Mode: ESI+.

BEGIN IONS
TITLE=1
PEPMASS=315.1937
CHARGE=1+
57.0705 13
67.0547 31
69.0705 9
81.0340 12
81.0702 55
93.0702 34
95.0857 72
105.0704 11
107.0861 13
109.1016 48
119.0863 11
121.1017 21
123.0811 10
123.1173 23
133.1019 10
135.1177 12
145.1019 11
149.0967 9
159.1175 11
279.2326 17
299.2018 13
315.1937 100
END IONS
Ion formula C18H28NaO3+; adduct and structure open. Another ion of the same compound would help confirm this. Eluted at 316 s.
Assigned peaks: 57.0705 C4H9+; 67.0547 C5H7+; 69.0705 C5H9+; 81.0340 C5H5O+; 81.0702 C6H9+; 93.0702 C7H9+; 95.0857 C7H11+; 105.0704 C8H9+; 107.0861 C8H11+; 109.1016 C8H13+; 119.0863 C9H11+; 121.1017 C9H13+; 123.0811 C8H11O+; 123.1173 C9H15+; 133.1019 C10H13+; 135.1177 C10H15+; 145.1019 C11H13+; 149.0967 C10H13O+; 159.1175 C12H15+; 315.1937 precursor

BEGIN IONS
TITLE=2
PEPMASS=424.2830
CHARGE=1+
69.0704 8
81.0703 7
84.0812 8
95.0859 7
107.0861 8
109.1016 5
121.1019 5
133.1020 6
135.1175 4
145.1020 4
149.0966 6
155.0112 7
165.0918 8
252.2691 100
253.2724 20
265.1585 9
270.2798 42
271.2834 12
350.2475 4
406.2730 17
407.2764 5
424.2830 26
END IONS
C20H43NO6P+; most likely C20H42NO6P as [M+H]+. No structure assigned. Likely class: Glycerophospholipids. Eluted at 303 s.
Assigned peaks: 69.0704 C5H9+; 81.0703 C6H9+; 84.0812 C5H10N+; 95.0859 C7H11+; 107.0861 C8H11+; 109.1016 C8H13+; 121.1019 C9H13+; 133.1020 C10H13+; 145.1020 C11H13+; 149.0966 C10H13O+; 155.0112 C3H8O5P+; 165.0918 C10H13O2+; 252.2691 C17H34N+; 270.2798 C17H36NO+; 350.2475 C17H37NO4P+; 406.2730 C20H41NO5P+; 424.2830 precursor

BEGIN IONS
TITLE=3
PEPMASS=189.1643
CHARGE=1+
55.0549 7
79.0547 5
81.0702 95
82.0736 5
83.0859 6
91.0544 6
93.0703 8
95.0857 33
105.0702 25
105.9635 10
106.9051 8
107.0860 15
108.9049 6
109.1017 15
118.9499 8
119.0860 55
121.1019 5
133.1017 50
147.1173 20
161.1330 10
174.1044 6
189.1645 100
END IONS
Ion formula C14H21+; adduct and structure open. Eluted at 319 s.
Assigned peaks: 55.0549 C4H7+; 79.0547 C6H7+; 81.0702 C6H9+; 83.0859 C6H11+; 91.0544 C7H7+; 93.0703 C7H9+; 95.0857 C7H11+; 105.0702 C8H9+; 107.0860 C8H11+; 109.1017 C8H13+; 119.0860 C9H11+; 121.1019 C9H13+; 133.1017 C10H13+; 147.1173 C11H15+; 161.1330 C12H17+; 189.1645 precursor

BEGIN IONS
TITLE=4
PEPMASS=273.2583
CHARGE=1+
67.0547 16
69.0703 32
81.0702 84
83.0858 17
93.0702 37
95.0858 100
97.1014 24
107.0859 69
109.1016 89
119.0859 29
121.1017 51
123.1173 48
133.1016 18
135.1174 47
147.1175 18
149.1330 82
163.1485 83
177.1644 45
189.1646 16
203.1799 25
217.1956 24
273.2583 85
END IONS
Ion formula C20H33+; adduct and structure open. Eluted at 339 s.
Assigned peaks: 67.0547 C5H7+; 69.0703 C5H9+; 81.0702 C6H9+; 83.0858 C6H11+; 93.0702 C7H9+; 95.0858 C7H11+; 97.1014 C7H13+; 107.0859 C8H11+; 109.1016 C8H13+; 119.0859 C9H11+; 121.1017 C9H13+; 123.1173 C9H15+; 133.1016 C10H13+; 135.1174 C10H15+; 147.1175 C11H15+; 149.1330 C11H17+; 163.1485 C12H19+; 177.1644 C13H21+; 189.1646 C14H21+; 203.1799 C15H23+; 217.1956 C16H25+; 273.2583 precursor

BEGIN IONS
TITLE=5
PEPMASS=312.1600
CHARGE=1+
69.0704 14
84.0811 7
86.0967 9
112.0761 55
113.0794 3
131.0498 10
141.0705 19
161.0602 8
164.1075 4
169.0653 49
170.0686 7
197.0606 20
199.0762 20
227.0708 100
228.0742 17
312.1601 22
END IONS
Ion formula C19H22NO3+; adduct and structure open. Likely class: Benzodioxoles. Eluted at 299 s.
Assigned peaks: 69.0704 C5H9+; 84.0811 C5H10N+; 86.0967 C5H12N+; 112.0761 C6H10NO+; 131.0498 C9H7O+; 141.0705 C11H9+; 161.0602 C10H9O2+; 164.1075 C10H14NO+; 169.0653 C12H9O+; 197.0606 C13H9O2+; 199.0762 C13H11O2+; 227.0708 C14H11O3+; 312.1601 precursor

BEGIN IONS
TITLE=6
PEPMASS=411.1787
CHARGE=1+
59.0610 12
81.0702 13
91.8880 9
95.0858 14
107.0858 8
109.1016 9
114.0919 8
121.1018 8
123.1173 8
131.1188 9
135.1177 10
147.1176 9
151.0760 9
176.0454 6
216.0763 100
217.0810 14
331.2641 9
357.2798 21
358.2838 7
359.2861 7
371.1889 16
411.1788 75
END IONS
C22H28NaO6+; most likely C22H28O6 as [M+Na]+. No structure assigned. Eluted at 304 s.
Candidates for C22H28O6 [M+Na]+, with the chance of each: C=CCc1cc(OC)c(OC(C)C(O)c2ccc(OC)c(OC)c2)c(OC)c1 (0.20); C=CCc1cc(OC)c(OC(C)C(OC)c2ccc(O)c(OC)c2)c(OC)c1 (0.10); other (0.70)
Assigned peaks: 81.0702 C6H9+; 95.0858 C7H11+; 107.0858 C8H11+; 109.1016 C8H13+; 121.1018 C9H13+; 123.1173 C9H15+; 135.1177 C10H15+; 147.1176 C11H15+; 151.0760 C9H11O2+; 216.0763 C11H13NaO3+•; 411.1788 precursor

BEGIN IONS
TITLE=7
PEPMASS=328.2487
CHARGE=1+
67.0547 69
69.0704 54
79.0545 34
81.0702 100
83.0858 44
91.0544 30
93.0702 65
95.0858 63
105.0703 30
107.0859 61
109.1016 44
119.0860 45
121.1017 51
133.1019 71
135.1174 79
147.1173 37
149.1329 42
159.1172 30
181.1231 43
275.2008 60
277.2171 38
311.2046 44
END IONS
Ion formula C18H34NO4+; adduct and structure open. Eluted at 283 s.
Assigned peaks: 67.0547 C5H7+; 69.0704 C5H9+; 79.0545 C6H7+; 81.0702 C6H9+; 83.0858 C6H11+; 91.0544 C7H7+; 93.0702 C7H9+; 95.0858 C7H11+; 105.0703 C8H9+; 107.0859 C8H11+; 109.1016 C8H13+; 119.0860 C9H11+; 121.1017 C9H13+; 133.1019 C10H13+; 135.1174 C10H15+; 147.1173 C11H15+; 149.1329 C11H17+; 159.1172 C12H15+; 181.1231 C11H17O2+; 275.2008 C18H27O2+

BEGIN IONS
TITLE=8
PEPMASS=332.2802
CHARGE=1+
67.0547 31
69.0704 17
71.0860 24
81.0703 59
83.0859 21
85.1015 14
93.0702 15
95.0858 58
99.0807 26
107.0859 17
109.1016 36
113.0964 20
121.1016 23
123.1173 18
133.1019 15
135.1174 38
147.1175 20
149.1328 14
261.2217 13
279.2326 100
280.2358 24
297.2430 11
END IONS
C18H38NO4+; most likely C18H34O4 as [M+NH4]+. No structure assigned. Eluted at 287 s.
Assigned peaks: 67.0547 C5H7+; 69.0704 C5H9+; 71.0860 C5H11+; 81.0703 C6H9+; 83.0859 C6H11+; 85.1015 C6H13+; 93.0702 C7H9+; 95.0858 C7H11+; 99.0807 C6H11O+; 107.0859 C8H11+; 109.1016 C8H13+; 113.0964 C7H13O+; 121.1016 C9H13+; 123.1173 C9H15+; 133.1019 C10H13+; 135.1174 C10H15+; 147.1175 C11H15+; 149.1328 C11H17+; 261.2217 C18H29O+; 279.2326 C18H31O2+; 297.2430 C18H33O3+

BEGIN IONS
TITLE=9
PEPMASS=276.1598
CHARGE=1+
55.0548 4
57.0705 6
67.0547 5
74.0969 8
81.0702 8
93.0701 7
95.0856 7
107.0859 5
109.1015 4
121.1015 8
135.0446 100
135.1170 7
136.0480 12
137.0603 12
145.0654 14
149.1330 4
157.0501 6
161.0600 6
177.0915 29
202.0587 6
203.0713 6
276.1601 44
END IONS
Ion formula C16H22NO3+; adduct and structure open. Eluted at 266 s.
Assigned peaks: 55.0548 C4H7+; 57.0705 C4H9+; 67.0547 C5H7+; 74.0969 C4H12N+; 81.0702 C6H9+; 93.0701 C7H9+; 95.0856 C7H11+; 107.0859 C8H11+; 109.1015 C8H13+; 121.1015 C9H13+; 135.0446 C8H7O2+; 135.1170 C10H15+; 137.0603 C8H9O2+; 145.0654 C10H9O+; 149.1330 C11H17+; 161.0600 C10H9O2+; 177.0915 C11H13O2+; 203.0713 C12H11O3+; 276.1601 precursor

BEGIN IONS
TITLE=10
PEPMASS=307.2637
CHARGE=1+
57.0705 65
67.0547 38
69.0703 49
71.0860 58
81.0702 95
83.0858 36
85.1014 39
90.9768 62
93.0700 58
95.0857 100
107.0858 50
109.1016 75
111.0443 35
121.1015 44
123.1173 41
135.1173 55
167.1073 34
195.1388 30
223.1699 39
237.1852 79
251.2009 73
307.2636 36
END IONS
Ion formula C20H35O2+; adduct and structure open. Eluted at 340 s.
Assigned peaks: 57.0705 C4H9+; 67.0547 C5H7+; 69.0703 C5H9+; 71.0860 C5H11+; 81.0702 C6H9+; 83.0858 C6H11+; 85.1014 C6H13+; 93.0700 C7H9+; 95.0857 C7H11+; 107.0858 C8H11+; 109.1016 C8H13+; 111.0443 C6H7O2+; 121.1015 C9H13+; 123.1173 C9H15+; 135.1173 C10H15+; 167.1073 C10H15O2+; 195.1388 C12H19O2+; 223.1699 C14H23O2+; 237.1852 C15H25O2+; 251.2009 C16H27O2+; 307.2636 precursor

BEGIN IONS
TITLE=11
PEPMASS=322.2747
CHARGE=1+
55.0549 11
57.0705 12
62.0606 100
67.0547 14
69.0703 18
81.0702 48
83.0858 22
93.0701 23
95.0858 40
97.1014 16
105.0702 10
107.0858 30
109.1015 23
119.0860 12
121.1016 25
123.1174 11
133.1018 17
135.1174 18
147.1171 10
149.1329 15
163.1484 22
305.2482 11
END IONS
Level 3: NAE 18:3 | C20H35NO2 | [M+H]+. Eluted at 333 s.
Assigned peaks: 55.0549 C4H7+; 57.0705 C4H9+; 62.0606 C2H8NO+; 67.0547 C5H7+; 69.0703 C5H9+; 81.0702 C6H9+; 83.0858 C6H11+; 93.0701 C7H9+; 95.0858 C7H11+; 97.1014 C7H13+; 105.0702 C8H9+; 107.0858 C8H11+; 109.1015 C8H13+; 119.0860 C9H11+; 121.1016 C9H13+; 123.1174 C9H15+; 133.1018 C10H13+; 135.1174 C10H15+; 147.1171 C11H15+; 149.1329 C11H17+; 163.1484 C12H19+; 305.2482 C20H33O2+

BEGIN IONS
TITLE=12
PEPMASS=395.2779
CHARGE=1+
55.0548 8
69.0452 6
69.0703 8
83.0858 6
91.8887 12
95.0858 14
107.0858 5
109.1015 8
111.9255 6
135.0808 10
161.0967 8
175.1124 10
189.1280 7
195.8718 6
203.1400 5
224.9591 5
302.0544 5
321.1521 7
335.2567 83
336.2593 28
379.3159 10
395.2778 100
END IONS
C21H40NaO5+; most likely C21H40O5 as [M+Na]+. No structure assigned. Eluted at 312 s.
Assigned peaks: 55.0548 C4H7+; 69.0703 C5H9+; 83.0858 C6H11+; 95.0858 C7H11+; 107.0858 C8H11+; 109.1015 C8H13+; 135.0808 C9H11O+; 161.0967 C11H13O+; 175.1124 C12H15O+; 189.1280 C13H17O+; 335.2567 C19H36NaO3+; 395.2778 precursor

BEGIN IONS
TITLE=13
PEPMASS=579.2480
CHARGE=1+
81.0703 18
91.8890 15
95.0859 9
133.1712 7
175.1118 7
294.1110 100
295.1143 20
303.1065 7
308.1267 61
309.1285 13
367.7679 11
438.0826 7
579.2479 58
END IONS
C33H36N2NaO6+; most likely C33H36N2O6 as [M+Na]+. No structure assigned. Likely class: Benzodioxoles. Another ion of the same compound would help confirm this. Eluted at 310 s.
Assigned peaks: 81.0703 C6H9+; 95.0859 C7H11+; 175.1118 C12H15O+; 294.1110 C16H17NNaO3+; 308.1267 C17H19NNaO3+; 579.2479 precursor

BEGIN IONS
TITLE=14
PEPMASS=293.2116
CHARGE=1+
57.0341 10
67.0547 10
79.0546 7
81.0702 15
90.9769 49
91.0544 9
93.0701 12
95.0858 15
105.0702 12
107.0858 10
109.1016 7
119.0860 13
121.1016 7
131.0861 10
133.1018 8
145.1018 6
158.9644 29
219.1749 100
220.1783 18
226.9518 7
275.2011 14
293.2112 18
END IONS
Ion formula C18H29O3+; adduct and structure open. Eluted at 315 s.
Assigned peaks: 57.0341 C3H5O+; 67.0547 C5H7+; 79.0546 C6H7+; 81.0702 C6H9+; 91.0544 C7H7+; 93.0701 C7H9+; 95.0858 C7H11+; 105.0702 C8H9+; 107.0858 C8H11+; 109.1016 C8H13+; 119.0860 C9H11+; 121.1016 C9H13+; 131.0861 C10H11+; 133.1018 C10H13+; 145.1018 C11H13+; 219.1749 C15H23O+; 275.2011 C18H27O2+; 293.2112 precursor

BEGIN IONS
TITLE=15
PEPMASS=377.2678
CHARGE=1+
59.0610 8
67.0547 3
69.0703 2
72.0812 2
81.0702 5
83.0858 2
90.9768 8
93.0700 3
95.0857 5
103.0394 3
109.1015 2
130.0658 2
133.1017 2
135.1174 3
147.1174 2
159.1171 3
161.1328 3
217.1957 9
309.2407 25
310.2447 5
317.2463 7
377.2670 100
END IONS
Ion formula C21H38NaO4+; adduct and structure open. Another ion of the same compound would help confirm this. Eluted at 317 s.
Assigned peaks: 67.0547 C5H7+; 69.0703 C5H9+; 81.0702 C6H9+; 83.0858 C6H11+; 93.0700 C7H9+; 95.0857 C7H11+; 103.0394 C4H7O3+; 109.1015 C8H13+; 133.1017 C10H13+; 135.1174 C10H15+; 147.1174 C11H15+; 159.1171 C12H15+; 161.1328 C12H17+; 217.1957 C16H25+; 309.2407 C17H34NaO3+; 317.2463 C19H34NaO2+; 377.2670 precursor

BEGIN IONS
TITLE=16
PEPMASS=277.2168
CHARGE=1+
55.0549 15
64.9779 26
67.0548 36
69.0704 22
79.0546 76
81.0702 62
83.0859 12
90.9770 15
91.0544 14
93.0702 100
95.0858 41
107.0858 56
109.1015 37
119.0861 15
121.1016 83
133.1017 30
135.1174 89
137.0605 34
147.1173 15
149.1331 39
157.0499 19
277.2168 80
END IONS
Lipid FA 18:3;O (C18H30O3, [M+H-H2O]+), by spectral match. Eluted at 307 s.
Assigned peaks: 55.0549 C4H7+; 67.0548 C5H7+; 69.0704 C5H9+; 79.0546 C6H7+; 81.0702 C6H9+; 83.0859 C6H11+; 91.0544 C7H7+; 93.0702 C7H9+; 95.0858 C7H11+; 107.0858 C8H11+; 109.1015 C8H13+; 119.0861 C9H11+; 121.1016 C9H13+; 133.1017 C10H13+; 135.1174 C10H15+; 137.0605 C8H9O2+; 147.1173 C11H15+; 149.1331 C11H17+; 277.2168 precursor

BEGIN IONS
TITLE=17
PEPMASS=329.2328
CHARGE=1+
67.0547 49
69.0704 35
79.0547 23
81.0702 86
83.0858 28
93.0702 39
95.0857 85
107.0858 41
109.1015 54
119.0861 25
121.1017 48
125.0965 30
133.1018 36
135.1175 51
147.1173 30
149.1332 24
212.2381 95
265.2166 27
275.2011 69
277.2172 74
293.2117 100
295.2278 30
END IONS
Ion formula C18H33O5+; adduct and structure open. Likely class: Fatty Acyls. Eluted at 271 s.
Assigned peaks: 67.0547 C5H7+; 69.0704 C5H9+; 79.0547 C6H7+; 81.0702 C6H9+; 83.0858 C6H11+; 93.0702 C7H9+; 95.0857 C7H11+; 107.0858 C8H11+; 109.1015 C8H13+; 119.0861 C9H11+; 121.1017 C9H13+; 125.0965 C8H13O+; 133.1018 C10H13+; 135.1175 C10H15+; 147.1173 C11H15+; 149.1332 C11H17+; 265.2166 C17H29O2+; 275.2011 C18H27O2+; 293.2117 C18H29O3+

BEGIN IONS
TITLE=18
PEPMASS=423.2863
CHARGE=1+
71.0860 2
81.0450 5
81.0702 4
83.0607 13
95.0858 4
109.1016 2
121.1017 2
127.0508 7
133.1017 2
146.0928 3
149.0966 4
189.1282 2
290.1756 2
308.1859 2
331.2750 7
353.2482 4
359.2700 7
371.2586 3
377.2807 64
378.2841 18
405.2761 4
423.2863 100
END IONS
C23H39N2O5+; most likely C23H38N2O5 as [M+H]+. No structure assigned. Eluted at 264 s.
Assigned peaks: 81.0450 C4H5N2+; 81.0702 C6H9+; 83.0607 C4H7N2+; 95.0858 C7H11+; 127.0508 C5H7N2O2+; 149.0966 C10H13O+; 331.2750 C21H35N2O+; 359.2700 C22H35N2O2+; 377.2807 C22H37N2O3+; 405.2761 C23H37N2O4+; 423.2863 precursor

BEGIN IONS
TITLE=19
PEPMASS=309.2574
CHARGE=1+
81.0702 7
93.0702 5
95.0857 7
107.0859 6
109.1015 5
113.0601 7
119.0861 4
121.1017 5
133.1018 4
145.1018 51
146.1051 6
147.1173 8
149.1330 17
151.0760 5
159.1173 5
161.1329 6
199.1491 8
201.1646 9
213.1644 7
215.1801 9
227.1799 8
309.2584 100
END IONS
Ion formula C23H33+; adduct and structure open. Possibly formed in the source. Eluted at 281 s.
Assigned peaks: 81.0702 C6H9+; 93.0702 C7H9+; 95.0857 C7H11+; 107.0859 C8H11+; 109.1015 C8H13+; 119.0861 C9H11+; 121.1017 C9H13+; 133.1018 C10H13+; 145.1018 C11H13+; 147.1173 C11H15+; 149.1330 C11H17+; 159.1173 C12H15+; 161.1329 C12H17+; 199.1491 C15H19+; 201.1646 C15H21+; 213.1644 C16H21+; 215.1801 C16H23+; 227.1799 C17H23+; 309.2584 precursor

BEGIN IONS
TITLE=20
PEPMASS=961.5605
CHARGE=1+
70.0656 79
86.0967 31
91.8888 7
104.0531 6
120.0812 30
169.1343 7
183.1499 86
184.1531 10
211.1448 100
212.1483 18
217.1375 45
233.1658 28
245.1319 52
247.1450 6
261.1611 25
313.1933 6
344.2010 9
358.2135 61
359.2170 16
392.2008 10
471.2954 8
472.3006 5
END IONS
C51H77N8O8S+; most likely C51H76N8O8S as [M+H]+. No structure assigned. Likely class: Carboxylic acids and derivatives. Eluted at 346 s.
Assigned peaks: 70.0656 C4H8N+; 86.0967 C5H12N+; 104.0531 C4H10NS+; 120.0812 C8H10N+; 169.1343 C9H17N2O+; 183.1499 C10H19N2O+; 217.1375 C10H21N2OS+; 233.1658 C14H21N2O+; 313.1933 C12H25N8S+

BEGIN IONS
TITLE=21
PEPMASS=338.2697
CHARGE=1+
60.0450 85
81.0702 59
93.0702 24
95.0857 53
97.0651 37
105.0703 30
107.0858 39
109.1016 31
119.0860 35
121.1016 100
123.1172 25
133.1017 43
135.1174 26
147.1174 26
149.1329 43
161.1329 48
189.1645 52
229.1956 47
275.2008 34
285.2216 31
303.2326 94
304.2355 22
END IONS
Ion formula C20H36NO3+; adduct and structure open. Eluted at 319 s.
Assigned peaks: 81.0702 C6H9+; 93.0702 C7H9+; 95.0857 C7H11+; 97.0651 C6H9O+; 105.0703 C8H9+; 107.0858 C8H11+; 109.1016 C8H13+; 119.0860 C9H11+; 121.1016 C9H13+; 123.1172 C9H15+; 133.1017 C10H13+; 135.1174 C10H15+; 147.1174 C11H15+; 149.1329 C11H17+; 161.1329 C12H17+; 189.1645 C14H21+; 229.1956 C17H25+; 275.2008 C18H27O2+; 285.2216 C20H29O+; 303.2326 C20H31O2+

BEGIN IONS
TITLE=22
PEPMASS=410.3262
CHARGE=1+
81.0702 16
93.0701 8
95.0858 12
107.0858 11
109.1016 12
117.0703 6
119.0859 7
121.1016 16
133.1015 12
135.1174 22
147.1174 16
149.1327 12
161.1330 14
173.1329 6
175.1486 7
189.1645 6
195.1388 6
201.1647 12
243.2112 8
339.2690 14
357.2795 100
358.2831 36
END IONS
[M+NH4]+, C24H40O4, CC(CCC(=O)O)C1CCC2C3C(O)CC4CC(O)CCC4(C)C3CCC12C, ChenoDeoxyCholic acid [level 2] The isomer Deoxycholic acid (CC(CCC(=O)O)C1CCC2C3CCC4CC(O)CCC4(C)C3CC(O)C12C) fits about as well. Eluted at 275 s.
Assigned peaks: 81.0702 C6H9+; 93.0701 C7H9+; 95.0858 C7H11+; 107.0858 C8H11+; 109.1016 C8H13+; 119.0859 C9H11+; 121.1016 C9H13+; 133.1015 C10H13+; 135.1174 C10H15+; 147.1174 C11H15+; 149.1327 C11H17+; 161.1330 C12H17+; 175.1486 C13H19+; 189.1645 C14H21+; 195.1388 C12H19O2+; 201.1647 C15H21+; 339.2690 C24H35O+; 357.2795 C24H37O2+

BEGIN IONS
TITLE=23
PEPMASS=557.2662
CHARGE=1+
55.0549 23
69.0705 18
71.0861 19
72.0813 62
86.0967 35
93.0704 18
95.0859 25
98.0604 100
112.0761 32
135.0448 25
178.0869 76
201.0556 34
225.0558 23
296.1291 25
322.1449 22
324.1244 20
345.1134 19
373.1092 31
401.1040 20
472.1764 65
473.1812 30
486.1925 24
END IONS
C33H37N2O6+; most likely C33H36N2O6 as [M+H]+. No structure assigned. Likely class: Benzodioxoles. Eluted at 307 s.
Assigned peaks: 55.0549 C4H7+; 69.0705 C5H9+; 71.0861 C5H11+; 72.0813 C4H10N+; 86.0967 C5H12N+; 93.0704 C7H9+; 95.0859 C7H11+; 98.0604 C5H8NO+; 112.0761 C6H10NO+; 135.0448 C8H7O2+; 178.0869 C10H12NO2+; 201.0556 C12H9O3+; 225.0558 C14H9O3+; 296.1291 C18H18NO3+; 322.1449 C20H20NO3+; 324.1244 C19H18NO4+; 345.1134 C22H17O4+; 373.1092 C23H17O5+; 401.1040 C24H17O6+; 472.1764 C28H26NO6+; 486.1925 C29H28NO6+

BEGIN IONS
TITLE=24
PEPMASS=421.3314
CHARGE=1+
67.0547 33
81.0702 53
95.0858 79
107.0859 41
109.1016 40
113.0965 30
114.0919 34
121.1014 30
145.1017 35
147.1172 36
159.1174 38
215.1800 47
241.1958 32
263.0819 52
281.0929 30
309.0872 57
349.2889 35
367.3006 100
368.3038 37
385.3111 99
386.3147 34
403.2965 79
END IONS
Ion formula C26H45O4+; adduct and structure open. Eluted at 270 s.
Assigned peaks: 67.0547 C5H7+; 81.0702 C6H9+; 95.0858 C7H11+; 107.0859 C8H11+; 109.1016 C8H13+; 113.0965 C7H13O+; 121.1014 C9H13+; 145.1017 C11H13+; 147.1172 C11H15+; 159.1174 C12H15+; 215.1800 C16H23+; 367.3006 C26H39O+; 385.3111 C26H41O2+

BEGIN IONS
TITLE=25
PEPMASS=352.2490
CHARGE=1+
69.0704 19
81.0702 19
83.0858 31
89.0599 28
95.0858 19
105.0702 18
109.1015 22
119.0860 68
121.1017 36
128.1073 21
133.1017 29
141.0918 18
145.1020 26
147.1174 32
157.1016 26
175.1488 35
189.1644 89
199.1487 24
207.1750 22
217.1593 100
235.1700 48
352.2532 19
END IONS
Ion formula C20H34NO4+; adduct and structure open. Likely class: Prenol lipids. Eluted at 326 s.
Assigned peaks: 69.0704 C5H9+; 81.0702 C6H9+; 83.0858 C6H11+; 95.0858 C7H11+; 105.0702 C8H9+; 109.1015 C8H13+; 119.0860 C9H11+; 121.1017 C9H13+; 133.1017 C10H13+; 141.0918 C8H13O2+; 145.1020 C11H13+; 147.1174 C11H15+; 157.1016 C12H13+; 175.1488 C13H19+; 189.1644 C14H21+; 207.1750 C14H23O+; 217.1593 C15H21O+; 235.1700 C15H23O2+; 352.2532 precursor

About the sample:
Species: Homo sapiens
Instrument: Q Exactive
Study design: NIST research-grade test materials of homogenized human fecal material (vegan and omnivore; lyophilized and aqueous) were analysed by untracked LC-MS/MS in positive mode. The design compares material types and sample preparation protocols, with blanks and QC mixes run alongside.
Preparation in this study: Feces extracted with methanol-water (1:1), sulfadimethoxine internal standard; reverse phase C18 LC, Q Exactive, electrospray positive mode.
Sample: treatment: vegan diet; material: feces; material form: lyophilized; method: Q Exactive, C18 reverse phase, positive mode; extract: methanol-water (1:1)
Title: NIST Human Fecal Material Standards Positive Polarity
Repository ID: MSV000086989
